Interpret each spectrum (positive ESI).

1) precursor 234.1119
89.016, 77
89.038, 67 "C7H5+"
105.910, 47
107.048, 43 "C7H7O+"
113.059, 41 "C6H9O2+"
116.983, 46
117.033, 201 "C8H5O+"
119.044, 37
135.044, 470 "C8H7O2+ (C5H9NO lost)"
137.055, 43
140.081, 38
145.028, 388 "C9H5O2+ (C4H11NO lost)"
146.028, 112
148.004, 53
154.081, 57
159.046, 42
162.055, 62 "C9H8NO2+ (C4H8O lost)"
162.893, 37
163.001, 43
163.039, 999 "C9H7O3+ (C4H9N lost)"
163.147, 46
164.040, 86
175.081, 52
180.062, 54
187.093, 47
188.068, 38
188.101, 38
234.112, 77 "C13H16NO3+ (precursor)"
Call: Ion formula C13H16NO3+; adduct and structure open. Class: Cinnamic acids and derivatives. Eluted at 2.0 min.

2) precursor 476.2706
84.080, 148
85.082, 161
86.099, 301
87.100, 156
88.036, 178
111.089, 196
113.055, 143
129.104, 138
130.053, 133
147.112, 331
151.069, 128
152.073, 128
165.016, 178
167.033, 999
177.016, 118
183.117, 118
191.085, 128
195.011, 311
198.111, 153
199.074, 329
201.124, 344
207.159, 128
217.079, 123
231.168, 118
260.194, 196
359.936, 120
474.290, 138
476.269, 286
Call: No confident match or formula. Eluted at 1.7 min.

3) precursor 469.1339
99.045, 39
127.039, 39
129.101, 34
139.038, 999 "C7H7O3+"
140.042, 161
141.054, 91 "C7H9O3+"
149.023, 122 "C8H5O3+"
153.054, 165 "C8H9O3+"
163.039, 51 "C9H7O3+"
167.033, 475 "C8H7O4+"
168.036, 34
181.049, 163 "C9H9O4+"
191.032, 36
195.066, 31
201.054, 26
221.082, 41
223.060, 531 "C11H11O5+"
224.064, 59
247.060, 51 "C13H11O5+"
257.045, 76 "C14H9O5+"
261.075, 198 "C14H13O5+"
265.072, 28
289.071, 122 "C15H13O6+"
290.077, 27
307.081, 749 "C15H15O7+"
308.084, 169
309.087, 28
467.188, 137
Call: Ion C21H25O12+, likely [M+H]+ of C21H24O12; structure open. Eluted at 3.8 min.

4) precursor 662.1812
116.014, 40
130.047, 51
136.061, 32
139.039, 38
142.031, 41
144.009, 51
162.021, 441
163.038, 426 "C9H7O3+"
164.016, 28
164.040, 64
165.052, 27
170.026, 36
179.047, 999
180.048, 76
181.044, 90
205.061, 29
215.047, 38
233.057, 388
234.061, 59
245.056, 93 "C12H9N2O4+"
290.077, 27
291.065, 56
308.089, 910
309.092, 124
310.088, 52
355.098, 26
587.139, 27
662.178, 64 "C26H36N3O15S+ (precursor)"
Call: Ion formula C26H36N3O15S+; adduct and structure open. Class: Carboxylic acids and derivatives. Eluted at 1.1 min.

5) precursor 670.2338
91.054, 27
107.049, 24
111.044, 41 "C6H7O2+"
119.048, 25
129.101, 39
141.054, 25
147.044, 999 "C9H7O2+"
147.112, 30
148.047, 119
159.075, 22
169.049, 29
181.047, 25
187.072, 27
199.060, 66 "C9H11O5+"
201.053, 37
213.090, 32
213.158, 22
215.139, 68
216.094, 25
243.133, 82
246.179, 25
275.091, 282 "C15H15O5+"
276.095, 32
276.171, 22
293.102, 363 "C15H17O6+"
294.106, 100
299.141, 25
317.147, 22
Call: Ion C30H40NO16+, likely [M+NH4]+ of C30H36O16; structure open. Eluted at 4.9 min.

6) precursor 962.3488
127.038, 78
136.063, 92
145.060, 167
147.044, 711 "C9H7O2+"
167.034, 95 "C8H7O4+"
175.119, 109
177.054, 166 "C10H9O3+"
231.046, 77
233.065, 121 "C9H13O7+"
287.064, 109 "C11H13NO8+•"
293.101, 999 "C15H17O6+"
294.098, 296 "C14H16NO6+"
317.066, 135 "C16H13O7+"
329.066, 94 "C17H13O7+"
331.080, 97 "C17H15O7+"
347.077, 241 "C17H15O8+"
357.066, 101 "C11H17O13+"
361.089, 78
486.118, 172 "C27H20NO8+"
487.120, 129
490.153, 81 "C20H28NO13+"
495.153, 193
501.848, 78
537.119, 84
556.291, 81 "C31H42NO8+"
562.824, 109
663.174, 94 "C27H35O19+"
821.268, 81 "C35H49O22+"
Call: Ion C42H60NO24+, likely [2M+NH4]+ of C21H28O12; structure open. This ion alone may not settle the call. Eluted at 3.9 min.

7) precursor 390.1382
117.032, 27
135.043, 72 "C8H7O2+"
139.037, 35
145.028, 123 "C9H5O2+"
163.039, 999 "C9H7O3+"
164.041, 110
Call: Ion C16H24NO10+, likely [M+NH4]+ of C16H20O10; structure open. Eluted at 1.2 min.

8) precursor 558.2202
98.059, 141 "C5H8NO+"
114.092, 61
115.085, 120
130.049, 96 "C5H8NO3+"
138.056, 51 "C4H9FNO3+"
144.009, 74 "C5H3FNO3+"
152.056, 130 "C5H6N5O+"
162.021, 205
163.038, 203 "C9H7O3+"
179.048, 476
181.045, 73
187.048, 69
192.102, 80
233.060, 454
234.061, 67
234.109, 155
235.121, 67 "C8H16FN4O3+"
245.057, 75
251.138, 999
252.140, 94
253.154, 67
291.065, 118
308.090, 384
309.094, 69
368.034, 82
429.181, 131
540.211, 61
558.219, 60 "C25H27F3N9O3+ (precursor)"
Call: Best formula C25H26F3N9O3 as [M+H]+; not identified further. Eluted at 0.6 min.

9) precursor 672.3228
98.057, 228
121.089, 284
129.103, 376
147.041, 618
183.147, 342
185.161, 453
186.124, 230 "C8H16N3O2+"
199.104, 419 "C10H13F2N2+"
211.141, 302
213.156, 742
226.114, 355 "C11H14F2N3+"
227.067, 297
227.100, 999
229.116, 273
244.091, 239 "C12H14F2O3+•"
263.132, 835 "C10H17F2N4O2+"
264.141, 371 "C12H20F2NO3+"
269.086, 254 "C13H13F2NO3+•"
326.164, 832
342.091, 273
360.188, 657
378.160, 284
411.259, 270
415.155, 254
439.251, 376
461.237, 352
472.283, 262
628.334, 236 "C34H40F2N9O+ (CO2 lost)"
Call: Level 4: C35H39F2N9O3 | [M+H]+. Eluted at 5.1 min.

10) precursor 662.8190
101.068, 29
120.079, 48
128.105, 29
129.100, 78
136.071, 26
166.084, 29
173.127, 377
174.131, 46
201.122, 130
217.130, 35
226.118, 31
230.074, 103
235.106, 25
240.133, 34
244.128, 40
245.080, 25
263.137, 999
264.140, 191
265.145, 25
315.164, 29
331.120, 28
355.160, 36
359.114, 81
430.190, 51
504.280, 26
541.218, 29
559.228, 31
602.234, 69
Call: Unknown. Eluted at 5.3 min.

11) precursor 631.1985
88.041, 164
114.030, 103
134.042, 117
146.059, 422 "C9H8NO+"
158.060, 97 "C10H8NO+"
167.035, 123
174.055, 516 "C10H8NO2+"
175.059, 193
188.069, 638
189.075, 111
192.063, 106
193.067, 131
196.072, 126 "C10H12O4+•"
212.072, 168
216.065, 522 "C12H10NO3+"
217.072, 114 "C9H13O6+"
240.063, 209 "C11H12O6+•"
261.085, 450 "C10H15NO7+•"
262.088, 114
289.082, 380 "C14H13N2O5+"
290.086, 115
303.057, 100 "C8H15O12+"
303.096, 114 "C15H15N2O5+"
307.092, 999 "C14H15N2O6+"
331.091, 103 "C16H15N2O6+"
349.103, 569 "C16H17N2O7+"
350.106, 184
469.148, 100
Call: Ion C26H35N2O16+, likely [M+H]+ of C26H34N2O16; structure open. Eluted at 2.4 min.
Structure candidates for C26H34N2O16 [M+H]+, most likely first: 0.10 O=C(O)CC(NC(=O)CC1C(=O)N(C2OC(CO)C(OC3OC(CO)C(O)C(O)C3O)C(O)C2O)c2ccccc21)C(=O)O; 0.03 O=C(O)CC(NC(=O)Cc1cn(C2OC(CO)C(O)C(O)C2OC2OC(CO)C(O)C(O)C2O)c2cccc(O)c12)C(=O)O (in silico); 0.87 not listed

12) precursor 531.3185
123.043, 36
165.054, 59 "C9H9O3+"
222.113, 999 "C12H16NO3+"
223.116, 134
293.186, 744 "C16H25N2O3+"
294.189, 136
531.317, 176 "C28H43N4O6+ (precursor)"
Call: Ion formula C28H43N4O6+; adduct and structure open. Eluted at 3.8 min.

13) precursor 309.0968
79.057, 31
84.078, 37
85.089, 31
89.038, 81 "C7H5+"
107.049, 84 "C7H7O+"
111.044, 73 "C6H7O2+"
117.032, 177
119.047, 36
120.082, 34
123.044, 86 "C7H7O2+"
135.043, 410 "C8H7O2+"
136.050, 63
145.029, 333 "C9H5O2+"
145.063, 38
146.026, 33
147.042, 25
157.064, 27
163.038, 999 "C9H7O3+"
163.073, 45
164.043, 50
165.044, 30
169.098, 25
177.112, 47
195.133, 25
209.098, 33
229.052, 33
257.124, 28
278.090, 26
Call: Ion formula C15H17O7+; adduct and structure open. Eluted at 4.1 min.

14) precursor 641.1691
120.077, 22
129.103, 24
145.062, 22
147.042, 64
175.120, 20
181.050, 20
303.054, 36
317.064, 999 "C16H13O7+"
318.068, 188
319.073, 22
336.705, 21
479.117, 114 "C22H23O12+"
481.124, 27
616.308, 21
641.168, 29 "C28H33O17+ (precursor)"
Call: Ion formula C28H33O17+; adduct and structure open. Eluted at 4.6 min.

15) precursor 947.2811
331.082, 999 "C17H15O7+"
332.085, 191
333.086, 25
493.133, 150 "C23H25O12+"
494.137, 35
785.228, 145 "C38H41O18+"
786.232, 58
787.231, 21
947.281, 101 "C44H51O23+ (precursor)"
Call: Ion formula C44H51O23+; adduct and structure open. Eluted at 4.9 min.

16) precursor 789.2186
111.044, 49 "C6H7O2+"
119.049, 86 "C8H7O+"
147.043, 999 "C9H7O2+"
148.046, 117
167.033, 436 "C8H7O4+"
168.033, 36
169.051, 39
181.050, 59 "C9H9O4+"
187.074, 49 "C12H11O2+"
189.091, 38
195.025, 49
209.043, 600
210.045, 78
213.086, 58
215.069, 42 "C13H11O3+"
233.045, 42 "C12H9O5+"
275.091, 90 "C15H15O5+"
293.100, 360 "C15H17O6+"
294.105, 148
295.113, 58 "C22H15O+"
317.063, 453
318.069, 71
335.074, 288 "C16H15O8+"
336.077, 76
359.074, 66
427.100, 45 "C22H19O9+"
735.714, 56
771.205, 36
Call: Ion C37H41O19+, likely [M+H]+ of C37H40O19; structure open. Eluted at 4.8 min.

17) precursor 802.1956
130.049, 58
144.008, 39
145.063, 36
162.021, 243 "C5H8NO3S+"
167.033, 690 "C8H7O4+"
168.036, 70
179.048, 669
180.051, 50
181.045, 34
209.042, 81 "C14H9S+"
233.059, 231
234.061, 42
245.056, 57 "C12H9N2O4+"
272.030, 24
290.081, 55
291.064, 52
308.091, 999
309.092, 189
310.089, 61
317.065, 85
327.064, 26
331.045, 171
331.077, 140
332.048, 35
332.087, 42 "C15H14N3O6+"
333.059, 42
335.075, 107
640.145, 56
Call: Ion C32H40N3O19S+, likely [M+H]+ of C32H39N3O19S; structure open. Eluted at 3.8 min.

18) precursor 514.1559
129.103, 26
139.038, 30
157.048, 23
167.034, 999 "C8H7O4+"
168.037, 108
177.018, 72 "C9H5O4+"
275.055, 21
317.065, 105 "C16H13O7+"
318.067, 21
335.075, 38
Call: Ion C22H28NO13+, likely [M+NH4]+ of C22H24O13; structure open. Eluted at 4.2 min.

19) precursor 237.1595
91.055, 30
103.062, 31
106.997, 48
107.050, 999 "C7H7O+"
107.083, 50
108.053, 110
114.088, 37
117.036, 32
117.060, 34
120.082, 36
121.063, 67
121.920, 30
122.074, 29
127.033, 29
130.111, 35
132.961, 33
135.044, 32
149.060, 58 "C9H9O2+ (C4H12N2 lost)"
151.040, 49
163.040, 70
167.059, 31
178.094, 31
182.961, 28
190.160, 38
220.090, 57
220.134, 190 "C13H18NO2+ (NH3 lost)"
221.135, 63
222.146, 33
Call: Ion formula C13H21N2O2+; adduct and structure open. Eluted at 1.5 min.

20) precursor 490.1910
119.049, 46 "C8H7O+"
147.044, 999 "C9H7O2+"
148.047, 123
293.101, 102 "C15H17O6+"
Call: Ion C21H32NO12+, likely [M+NH4]+ of C21H28O12; structure open. Class: Cinnamic acids and derivatives. Eluted at 3.9 min.

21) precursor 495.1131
112.051, 95
127.040, 50
158.095, 49
167.033, 127 "C8H7O4+"
179.035, 84
185.056, 53
207.030, 93
216.038, 51
223.060, 55 "C11H11O5+"
225.053, 75
228.044, 54
229.054, 48 "C6H13O9+"
243.063, 89
245.042, 90
246.048, 49
249.037, 176
250.043, 61
256.037, 195 "C14H8O5+•"
257.044, 63 "C14H9O5+"
277.084, 55 "C18H13O3+"
287.056, 130 "C15H11O6+"
297.046, 50 "C9H13O11+"
300.027, 210 "C15H8O7+•"
301.032, 61
315.050, 999 "C16H11O7+"
316.054, 278
317.056, 92
333.059, 152 "C16H13O8+"
Call: Ion formula C22H23O13+; adduct and structure open. Eluted at 3.5 min.

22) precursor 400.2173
85.029, 492
86.098, 160
97.028, 596 "C5H5O2+"
99.045, 130 "C5H7O2+"
109.028, 278 "C6H5O2+"
110.074, 138
115.039, 543 "C5H7O3+"
119.048, 76
125.115, 90
127.039, 904 "C6H7O3+"
129.104, 140
132.062, 118
133.049, 258 "C5H9O4+"
143.117, 334
144.064, 95
145.049, 999 "C6H9O4+"
150.073, 166
157.130, 82
163.061, 271 "C6H11O5+"
175.120, 80
187.064, 77
233.152, 80 "C15H21O2+"
235.115, 76
241.076, 94
259.084, 83
273.138, 91
295.103, 87
307.114, 86
Call: Ion C16H34NO10+, likely [M+NH4]+ of C16H30O10; structure open. Eluted at 4.3 min.
Structure candidates for C16H30O10 [M+NH4]+, most likely first: 0.08 CCCCCOC1OC(COC2OCC(O)C(O)C2O)C(O)C(O)C1O (in silico); 0.04 CC(C)CCOC1OC(COC2OCC(O)C(O)C2O)C(O)C(O)C1O; 0.88 not listed

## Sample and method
Organism or sample type: Solanum tuberosum
MS platform: maXis Impact
Flesh color: Purple
Strain: Purple Majesty
Treatment: Steamed
Method: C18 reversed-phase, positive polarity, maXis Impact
Material: potato tuber
Study: Potato Metabolites - C18-LC-MS/MS - Positive Polarity
Tags: Potato metabolites
Repository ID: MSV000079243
